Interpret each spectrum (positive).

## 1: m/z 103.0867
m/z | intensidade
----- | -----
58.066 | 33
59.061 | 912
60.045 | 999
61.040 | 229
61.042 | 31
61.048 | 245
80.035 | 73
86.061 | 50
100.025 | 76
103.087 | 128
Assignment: C4H11N2O+; most likely C4H10N2O as [M+H]+. No structure assigned. Retention 15.5 min.
Assigned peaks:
103.087 C4H11N2O+ precursor
86.061 C4H8NO+ loss of NH3
60.045 C2H6NO+ loss of C2H5N
59.061 C2H7N2+ loss of C2H4O
Candidates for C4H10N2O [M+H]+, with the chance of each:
3,5-dimethyl-1,2,4-oxadiazolidine, CC1NOC(C)N1 (0.18)
2,5-dimethyl-1,3,4-oxadiazolidine, CC1NNC(C)O1 (0.07)
something else (0.75)

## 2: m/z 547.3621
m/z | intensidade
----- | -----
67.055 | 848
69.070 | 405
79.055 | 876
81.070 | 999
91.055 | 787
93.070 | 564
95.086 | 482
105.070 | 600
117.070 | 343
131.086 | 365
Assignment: Composition C32H51O7+; not identified further. This ion alone may not settle the call. Retention 15.5 min.
Assigned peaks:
131.086 C10H11+
117.070 C9H9+
105.070 C8H9+
95.086 C7H11+
93.070 C7H9+
91.055 C7H7+
81.070 C6H9+
79.055 C6H7+
69.070 C5H9+
67.055 C5H7+

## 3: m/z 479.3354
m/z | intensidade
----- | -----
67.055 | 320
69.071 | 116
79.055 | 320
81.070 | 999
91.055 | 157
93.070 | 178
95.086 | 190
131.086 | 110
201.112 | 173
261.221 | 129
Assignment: Composition C28H47O6+; not identified further. Retention 15.5 min.
Assigned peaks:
261.221 C18H29O+
201.112 C10H17O4+
131.086 C10H11+
95.086 C7H11+
93.070 C7H9+
91.055 C7H7+
81.070 C6H9+
79.055 C6H7+
69.071 C5H9+
67.055 C5H7+

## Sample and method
Organism: Arabidopsis thaliana
Instrument: Q Exactive
Preparation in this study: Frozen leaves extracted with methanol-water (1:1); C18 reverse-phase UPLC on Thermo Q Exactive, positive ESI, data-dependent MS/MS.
Treatment: wounding
Time: 0 h after wounding
Genotype: wild type (Col)
Method: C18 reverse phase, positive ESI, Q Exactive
Extract: methanol-water (1:1)
Setting: far-red enriched light
Material: leaves
Project: Athaliana WT mutant 0-6h positive mode
